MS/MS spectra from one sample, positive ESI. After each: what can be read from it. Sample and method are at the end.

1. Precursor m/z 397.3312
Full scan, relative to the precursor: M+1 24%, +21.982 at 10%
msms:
  57.0699: 7  # C4H9+
  71.0855: 2  # C5H11+
  81.0699: 8  # C6H9+
  85.1011: 2  # C6H13+
  95.0856: 3  # C7H11+
  99.0804: 2  # C6H11O+
  109.1013: 2  # C8H13+
  127.1117: 12  # C8H15O+
  155.1431: 10  # C10H19O+
  397.3309: 100  # C24H45O4+ (precursor)
Interpretation: Ion formula C24H45O4+; adduct and structure open. Possibly formed in the source. Retention 1120 s. Collision energy 23.

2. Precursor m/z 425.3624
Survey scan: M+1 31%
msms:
  57.0699: 4  # C4H9+
  71.0855: 3  # C5H11+
  81.0699: 7  # C6H9+
  85.1012: 1  # C6H13+
  95.0855: 4  # C7H11+
  99.0805: 2  # C6H11O+
  127.1116: 4  # C8H15O+
  155.1431: 9  # C10H19O+
  183.1744: 4  # C12H23O+
  425.3622: 100  # C26H49O4+ (precursor)
Interpretation: Ion formula C26H49O4+; adduct and structure open. Possibly formed in the source. Retention 1102 s. Collision energy 23.

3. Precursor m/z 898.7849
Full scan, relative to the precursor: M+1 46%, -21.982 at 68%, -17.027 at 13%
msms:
  228.9679: 8
  260.1385: 3
  525.0723: 3
  577.6000: 3
  599.5025: 72  # C39H67O4+
  600.5068: 13
  601.5178: 100  # C39H69O4+
  602.5215: 7
  603.5333: 10  # C39H71O4+
  881.7547: 5
Interpretation: Lipid: TG 54:5 (C57H100O6, [M+NH4]+). Retention 1124 s. Collision energy 23.

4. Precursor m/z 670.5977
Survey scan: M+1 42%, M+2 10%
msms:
  102.1278: 83
  191.9295: 24
  202.0891: 35
  228.9666: 22
  274.2837: 24
  397.3313: 26  # C24H45O4+
  425.3626: 43  # C26H49O4+
  453.3947: 66  # C28H53O4+
  481.4258: 100  # C30H57O4+ (C10H23NO2 lost)
  509.4561: 97  # C32H61O4+ (C8H19NO2 lost)
Interpretation: Ion formula C40H80NO6+; adduct and structure open. Likely class: Glycerolipids. Retention 1134 s. Collision energy 23.

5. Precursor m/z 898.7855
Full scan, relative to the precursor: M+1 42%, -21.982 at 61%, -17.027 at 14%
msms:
  202.0780: 16  # C16H10+•
  228.9708: 3
  261.2201: 3
  263.2377: 4
  599.5026: 67  # C39H67O4+
  600.5057: 8
  601.5171: 100  # C39H69O4+
  602.5230: 5
  603.5355: 11  # C39H71O4+
  881.7587: 11  # C57H101O6+ (NH3 lost)
Interpretation: triacylglycerol; TG 54:5; C57H100O6; [M+NH4]+. Sum composition; the individual chains are not resolved. Retention 1112 s. Collision energy 23.

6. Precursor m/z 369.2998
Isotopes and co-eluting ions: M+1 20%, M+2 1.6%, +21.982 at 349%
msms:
  57.0700: 11  # C4H9+
  67.0543: 1  # C5H7+
  81.0700: 7  # C6H9+
  99.0805: 3  # C6H11O+
  109.1012: 4  # C8H13+
  127.1118: 25  # C8H15O+
  145.1222: 1  # C8H17O2+
  202.0780: 2
  225.1853: 2  # C14H25O2+ (C8H16O2 lost)
  369.3000: 100  # C22H41O4+ (precursor)
Interpretation: Ion formula C22H41O4+; adduct and structure open. Possibly formed in the source. Retention 1144 s. Collision energy 23.

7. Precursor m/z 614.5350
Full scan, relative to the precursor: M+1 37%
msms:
  133.0863: 27
  154.1754: 16
  228.9681: 32
  284.7184: 17
  347.1243: 18
  357.0677: 20
  397.3317: 43  # C24H45O4+
  415.2525: 28
  425.3623: 100  # C26H49O4+ (C10H23NO2 lost)
  453.3951: 67  # C28H53O4+ (C8H19NO2 lost)
Interpretation: Tentative composition C36H72NO6+. Retention 1116 s. Collision energy 23.

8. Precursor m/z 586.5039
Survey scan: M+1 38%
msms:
  71.0855: 28  # C5H11+
  89.0597: 89
  133.0857: 100
  177.1122: 71
  228.9635: 27
  369.3003: 28  # C22H41O4+
  397.3308: 99  # C24H45O4+ (C10H23NO2 lost)
  415.2560: 27
  425.3608: 98
  569.4268: 59
Interpretation: Tentative composition C34H68NO6+. Retention 1110 s. Collision energy 23.

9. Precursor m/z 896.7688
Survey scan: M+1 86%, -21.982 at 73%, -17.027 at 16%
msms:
  170.8291: 2
  263.2375: 3
  337.2745: 4  # C21H37O3+
  396.6872: 2
  597.4863: 10  # C39H65O4+
  599.5024: 100  # C39H67O4+
  600.5043: 3
  601.5163: 13
  681.3247: 2
  879.7431: 3
Interpretation: Lipid: TG 54:6 (C57H98O6, [M+NH4]+). Retention 1139 s. Collision energy 23.

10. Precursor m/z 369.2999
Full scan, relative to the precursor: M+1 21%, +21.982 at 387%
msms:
  57.0699: 13  # C4H9+
  71.0855: 1  # C5H11+
  81.0699: 7  # C6H9+
  99.0805: 3  # C6H11O+
  109.1011: 4  # C8H13+
  127.1118: 25  # C8H15O+
  155.1429: 1  # C10H19O+
  202.0777: 3
  228.9607: 1
  369.3000: 100  # C22H41O4+ (precursor)
Interpretation: Ion formula C22H41O4+; adduct and structure open. Likely class: Fatty Acyls. Possibly formed in the source. Retention 1112 s. Collision energy 23.

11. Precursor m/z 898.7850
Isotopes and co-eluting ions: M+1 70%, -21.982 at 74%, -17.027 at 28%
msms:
  228.9604: 4
  228.9725: 5
  263.2380: 3
  599.5021: 67  # C39H67O4+
  600.5060: 17
  601.5172: 100  # C39H69O4+
  602.5209: 6
  603.5363: 13  # C39H71O4+
  731.1288: 3
  881.7574: 7  # C57H101O6+ (NH3 lost)
Interpretation: [M+NH4]+ of TG 54:5, C57H100O6 (rule-based lipid annotation). Retention 1135 s. Collision energy 23.

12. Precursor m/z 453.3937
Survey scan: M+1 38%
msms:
  57.0699: 4  # C4H9+
  71.0855: 3  # C5H11+
  81.0698: 6  # C6H9+
  85.1012: 3  # C6H13+
  95.0855: 2  # C7H11+
  99.0805: 2  # C6H11O+
  127.1116: 2  # C8H15O+
  155.1433: 4  # C10H19O+
  183.1744: 3  # C12H23O+
  453.3935: 100  # C28H53O4+ (precursor)
Interpretation: Ion formula C28H53O4+; adduct and structure open. Possibly formed in the source. Retention 1119 s. Collision energy 23.

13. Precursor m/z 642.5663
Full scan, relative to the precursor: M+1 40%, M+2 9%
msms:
  135.0804: 37  # C9H11O+
  191.1069: 48  # C12H15O2+
  202.0893: 33
  220.8642: 21
  228.9681: 36
  397.3317: 26  # C24H45O4+
  425.3629: 56  # C26H49O4+
  453.3939: 100  # C28H53O4+ (C10H23NO2 lost)
  475.2484: 35
  481.4248: 51  # C30H57O4+ (C8H19NO2 lost)
Interpretation: Tentative composition C38H76NO6+. Retention 1136 s. Collision energy 23.

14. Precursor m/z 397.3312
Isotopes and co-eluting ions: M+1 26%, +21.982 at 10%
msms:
  57.0698: 8  # C4H9+
  71.0855: 2  # C5H11+
  81.0698: 7  # C6H9+
  85.1011: 2  # C6H13+
  95.0855: 2  # C7H11+
  99.0803: 3  # C6H11O+
  109.1012: 2  # C8H13+
  127.1117: 12  # C8H15O+
  155.1430: 11  # C10H19O+
  397.3307: 100  # C24H45O4+ (precursor)
Interpretation: Ion formula C24H45O4+; adduct and structure open. Likely class: Fatty Acyls. Possibly formed in the source. Retention 1131 s. Collision energy 23.

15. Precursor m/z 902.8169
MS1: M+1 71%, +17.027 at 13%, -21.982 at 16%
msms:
  117.9381: 2
  149.9060: 2
  152.1548: 2
  265.2533: 3
  272.2592: 2
  601.5167: 13
  602.5229: 8
  603.5334: 100  # C39H71O4+
  604.5375: 8
  605.5498: 10  # C39H73O4+
Interpretation: Level 3: TG 54:3 | C57H104O6 | [M+NH4]+. Retention 1134 s. Collision energy 23.

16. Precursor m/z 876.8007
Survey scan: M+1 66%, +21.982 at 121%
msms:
  102.1278: 6  # C6H16N+
  202.0892: 5
  249.8237: 3
  575.5039: 12  # C37H67O4+
  576.5040: 4
  577.5182: 100  # C37H69O4+
  578.5237: 10
  579.5323: 10
  603.5337: 65  # C39H71O4+
  844.1712: 3
Interpretation: Level 3: TG 52:2 | C55H102O6 | [M+NH4]+. Sum composition; the individual chains are not resolved. Retention 1120 s. Collision energy 23.

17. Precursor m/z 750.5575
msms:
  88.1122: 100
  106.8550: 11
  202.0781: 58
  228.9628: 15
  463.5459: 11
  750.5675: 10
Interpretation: Unassigned. Retention 1143 s. Collision energy 23.

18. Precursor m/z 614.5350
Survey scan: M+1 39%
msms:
  110.0599: 15
  121.9780: 14
  133.0862: 15
  179.0631: 16
  202.0893: 27
  228.9654: 26
  359.0634: 15
  397.3318: 35  # C24H45O4+
  425.3615: 100  # C26H49O4+ (C10H23NO2 lost)
  453.3945: 55  # C28H53O4+ (C8H19NO2 lost)
Interpretation: Tentative composition C36H72NO6+. Retention 1137 s. Collision energy 23.

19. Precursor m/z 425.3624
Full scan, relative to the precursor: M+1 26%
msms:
  57.0699: 4  # C4H9+
  71.0856: 2  # C5H11+
  81.0699: 7  # C6H9+
  95.0857: 4  # C7H11+
  109.1013: 2  # C8H13+
  127.1118: 6  # C8H15O+
  155.1431: 10  # C10H19O+
  183.1744: 3  # C12H23O+
  202.0777: 3
  425.3626: 100  # C26H49O4+ (precursor)
Interpretation: Ion formula C26H49O4+; adduct and structure open. Possibly formed in the source. Retention 1113 s. Collision energy 23.

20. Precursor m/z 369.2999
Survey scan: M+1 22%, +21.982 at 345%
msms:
  57.0699: 11  # C4H9+
  71.0855: 1
  81.0698: 7  # C6H9+
  99.0805: 3  # C6H11O+
  109.1011: 3  # C8H13+
  127.1117: 25  # C8H15O+
  145.1221: 1
  155.1428: 2  # C10H19O+
  225.1851: 1  # C14H25O2+ (C8H16O2 lost)
  369.2996: 100  # C22H41O4+ (precursor)
Interpretation: Ion formula C22H41O4+; adduct and structure open. Likely class: Fatty Acyls. Retention 1123 s. Collision energy 23.

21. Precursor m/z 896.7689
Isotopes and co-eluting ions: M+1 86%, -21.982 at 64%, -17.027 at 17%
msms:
  202.0892: 4
  228.9653: 6
  263.2379: 4
  337.2751: 3
  392.7598: 3
  597.4885: 9  # C39H65O4+
  599.5021: 100  # C39H67O4+
  601.5152: 13
  852.7332: 2
  879.7458: 6  # C57H99O6+ (NH3 lost)
Interpretation: [M+NH4]+ of TG 54:6, C57H98O6 (rule-based lipid annotation). Retention 1116 s. Collision energy 23.

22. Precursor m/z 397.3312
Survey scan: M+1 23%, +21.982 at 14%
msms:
  57.0699: 8  # C4H9+
  71.0855: 3  # C5H11+
  81.0699: 9  # C6H9+
  85.1012: 2  # C6H13+
  95.0856: 3  # C7H11+
  99.0804: 2  # C6H11O+
  127.1117: 12  # C8H15O+
  137.1324: 1  # C10H17+
  155.1431: 10  # C10H19O+
  397.3310: 100  # C24H45O4+ (precursor)
Interpretation: Ion formula C24H45O4+; adduct and structure open. Likely class: Fatty Acyls. Possibly formed in the source. Retention 1141 s. Collision energy 23.

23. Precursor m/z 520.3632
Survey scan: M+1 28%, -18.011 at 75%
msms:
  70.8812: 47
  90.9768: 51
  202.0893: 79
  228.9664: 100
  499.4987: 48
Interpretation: Not annotated. Retention 1121 s. Collision energy 23.

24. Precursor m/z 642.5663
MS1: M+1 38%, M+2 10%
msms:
  102.1276: 39
  135.0806: 52  # C9H11O+
  191.1063: 55  # C12H15O2+
  228.9596: 35
  397.3319: 42  # C24H45O4+
  425.3621: 53  # C26H49O4+
  453.3944: 100  # C28H53O4+ (C10H23NO2 lost)
  481.4245: 91  # C30H57O4+ (C8H19NO2 lost)
Interpretation: Ion formula C38H76NO6+; adduct and structure open. Retention 1126 s. Collision energy 23.

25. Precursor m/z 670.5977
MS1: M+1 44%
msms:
  91.0624: 19
  91.9999: 24
  102.1279: 86
  275.0831: 24
  347.2313: 23
  425.3630: 40  # C26H49O4+
  453.3960: 60
  481.4242: 100  # C30H57O4+ (C10H23NO2 lost)
  509.4571: 97  # C32H61O4+ (C8H19NO2 lost)
Interpretation: Ion formula C40H80NO6+; adduct and structure open. Likely class: Glycerolipids. Retention 1145 s. Collision energy 23.

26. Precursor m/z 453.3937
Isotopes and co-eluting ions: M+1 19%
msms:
  57.0699: 4  # C4H9+
  71.0855: 3  # C5H11+
  81.0698: 8  # C6H9+
  95.0853: 2  # C7H11+
  109.1012: 3  # C8H13+
  127.1117: 3  # C8H15O+
  155.1431: 6  # C10H19O+
  183.1743: 4  # C12H23O+
  202.0658: 2
  453.3936: 100  # C28H53O4+ (precursor)
Interpretation: Ion formula C28H53O4+; adduct and structure open. Retention 1130 s. Collision energy 23.

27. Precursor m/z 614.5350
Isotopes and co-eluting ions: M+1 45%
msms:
  66.9787: 9
  202.0777: 59
  228.9623: 21
  397.3318: 18  # C24H45O4+
  415.2543: 13
  425.3630: 100  # C26H49O4+ (C10H23NO2 lost)
  453.3942: 42  # C28H53O4+ (C8H19NO2 lost)
Interpretation: C36H72NO6+; most likely C36H68O6 as [M+NH4]+. No structure assigned. Likely class: Glycerolipids. Retention 1127 s. Collision energy 23.

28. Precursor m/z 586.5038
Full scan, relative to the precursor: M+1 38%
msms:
  89.0598: 54
  133.0859: 84
  177.1127: 35
  243.2321: 35  # C15H31O2+
  287.2579: 18  # C17H35O3+
  397.3306: 100  # C24H45O4+ (C10H23NO2 lost)
  415.2566: 22
  425.3625: 79  # C26H49O4+ (C8H19NO2 lost)
  569.4270: 62
Interpretation: Tentative composition C34H68NO6+. Retention 1132 s. Collision energy 23.

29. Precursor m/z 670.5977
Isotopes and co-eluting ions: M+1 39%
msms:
  102.1277: 70
  202.0892: 35
  265.1934: 22
  369.3024: 28
  397.3302: 48  # C24H45O4+
  425.3618: 42  # C26H49O4+
  453.3929: 42  # C28H53O4+
  481.4259: 55  # C30H57O4+ (C10H23NO2 lost)
  509.4550: 100  # C32H61O4+ (C8H19NO2 lost)
  637.9639: 23
Interpretation: Ion formula C40H80NO6+; adduct and structure open. Likely class: Glycerolipids. Retention 1123 s. Collision energy 23.

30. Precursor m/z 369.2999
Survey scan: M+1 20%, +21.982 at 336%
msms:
  57.0699: 12  # C4H9+
  71.0854: 1  # C5H11+
  81.0699: 8  # C6H9+
  99.0804: 5  # C6H11O+
  109.1012: 4  # C8H13+
  127.1117: 24  # C8H15O+
  145.1225: 2  # C8H17O2+
  155.1431: 2  # C10H19O+
  225.1848: 1  # C14H25O2+ (C8H16O2 lost)
  369.2996: 100  # C22H41O4+ (precursor)
Interpretation: Ion formula C22H41O4+; adduct and structure open. Likely class: Fatty Acyls. Possibly formed in the source. Retention 1133 s. Collision energy 23.

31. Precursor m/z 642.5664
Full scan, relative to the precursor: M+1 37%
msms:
  102.1279: 32
  133.0650: 19  # C9H9O+
  135.0806: 55  # C9H11O+
  191.1065: 57  # C12H15O2+
  228.9686: 35
  325.1798: 26
  397.3327: 49
  425.3627: 45  # C26H49O4+
  453.3936: 100  # C28H53O4+ (C10H23NO2 lost)
  481.4266: 55
Interpretation: Ion formula C38H76NO6+; adduct and structure open. Likely class: Glycerolipids. Retention 1115 s. Collision energy 23.

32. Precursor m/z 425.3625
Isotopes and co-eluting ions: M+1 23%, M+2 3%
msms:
  57.0698: 5  # C4H9+
  71.0856: 2  # C5H11+
  81.0699: 9  # C6H9+
  95.0855: 3  # C7H11+
  99.0805: 2  # C6H11O+
  109.1013: 2  # C8H13+
  127.1116: 5  # C8H15O+
  155.1431: 10  # C10H19O+
  183.1744: 4  # C12H23O+
  425.3623: 100  # C26H49O4+ (precursor)
Interpretation: Ion formula C26H49O4+; adduct and structure open. Possibly formed in the source. Retention 1123 s. Collision energy 23.

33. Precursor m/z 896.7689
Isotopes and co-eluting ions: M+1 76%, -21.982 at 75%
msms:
  102.1282: 3
  202.0780: 13  # C16H10+•
  228.9617: 4
  263.2368: 4  # C18H31O+
  597.4874: 7  # C39H65O4+
  599.5032: 100  # C39H67O4+
  599.5647: 5
  600.5050: 4
  601.5176: 15  # C39H69O4+
  879.7424: 3
Interpretation: Lipid: TG 54:6 (C57H98O6, [M+NH4]+). Retention 1128 s. Collision energy 23.

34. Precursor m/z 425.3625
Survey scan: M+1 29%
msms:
  57.0699: 5  # C4H9+
  71.0855: 3  # C5H11+
  81.0699: 8  # C6H9+
  95.0856: 4  # C7H11+
  99.0805: 2  # C6H11O+
  109.1012: 2  # C8H13+
  127.1118: 4  # C8H15O+
  155.1430: 10  # C10H19O+
  183.1744: 3  # C12H23O+
  425.3623: 100  # C26H49O4+ (precursor)
Interpretation: Ion formula C26H49O4+; adduct and structure open. Possibly formed in the source. Retention 1134 s. Collision energy 23.

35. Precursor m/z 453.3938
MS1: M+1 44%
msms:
  57.0699: 4  # C4H9+
  71.0855: 3  # C5H11+
  81.0698: 6  # C6H9+
  95.0856: 3  # C7H11+
  109.1011: 3  # C8H13+
  127.1117: 3  # C8H15O+
  155.1432: 5  # C10H19O+
  183.1740: 4  # C12H23O+
  211.2054: 2  # C14H27O+
  453.3935: 100  # C28H53O4+ (precursor)
Interpretation: Ion formula C28H53O4+; adduct and structure open. Possibly formed in the source. Retention 1107 s. Collision energy 23.

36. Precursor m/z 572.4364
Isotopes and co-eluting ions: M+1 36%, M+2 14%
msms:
  85.1010: 18  # C6H13+
  89.0598: 52  # C4H9O2+
  96.9762: 14
  133.0858: 100  # C6H13O3+
  177.1119: 39  # C8H17O4+
  273.2419: 17  # C16H33O3+
  370.6787: 16
  413.7082: 15
  555.4111: 86  # C28H59O10+ (NH3 lost)
  572.4366: 30  # C28H62NO10+ (precursor)
Interpretation: C28H62NO10+; most likely C28H58O10 as [M+NH4]+. No structure assigned. Retention 1109 s. Collision energy 23.
Chance of each structure for C28H58O10 [M+NH4]+: 28% CCCCCCCCCCOCCOCCOCCOCCOCCOCCOCCOCCOCCO; 5% CC(C)CCCCCCCOCCOCCOCCOCCOCCOCCOCCOCCOCCO; 67% other

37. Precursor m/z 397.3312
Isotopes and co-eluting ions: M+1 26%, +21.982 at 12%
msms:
  57.0698: 7  # C4H9+
  71.0855: 3  # C5H11+
  81.0699: 9  # C6H9+
  95.0855: 3  # C7H11+
  99.0804: 2  # C6H11O+
  109.1011: 2  # C8H13+
  127.1117: 11  # C8H15O+
  137.1322: 2  # C10H17+
  155.1431: 10  # C10H19O+
  397.3308: 100  # C24H45O4+ (precursor)
Interpretation: Ion formula C24H45O4+; adduct and structure open. Likely class: Fatty Acyls. Possibly formed in the source. Retention 1109 s. Collision energy 23.

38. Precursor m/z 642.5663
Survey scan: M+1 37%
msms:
  102.1276: 26
  135.0806: 46  # C9H11O+
  191.1068: 100  # C12H15O2+
  228.9594: 27
  228.9729: 39
  325.1800: 28
  425.3629: 43  # C26H49O4+
  453.3932: 75  # C28H53O4+ (C10H23NO2 lost)
  475.2495: 33
  481.4251: 65  # C30H57O4+ (C8H19NO2 lost)
Interpretation: Ion formula C38H76NO6+; adduct and structure open. Likely class: Glycerolipids. Retention 1104 s. Collision energy 23.

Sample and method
Organism or sample type: Homo sapiens
Acquired on: Thermo Orbitrap Exploris 240
Study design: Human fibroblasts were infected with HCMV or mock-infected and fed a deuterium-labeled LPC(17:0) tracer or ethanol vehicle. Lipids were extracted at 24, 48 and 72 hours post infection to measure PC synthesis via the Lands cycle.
Treatment: mock infection
Strain: HFF-hTERT fibroblasts
Material: cultured fibroblast cells
Time: 24 hours post infection
Sample: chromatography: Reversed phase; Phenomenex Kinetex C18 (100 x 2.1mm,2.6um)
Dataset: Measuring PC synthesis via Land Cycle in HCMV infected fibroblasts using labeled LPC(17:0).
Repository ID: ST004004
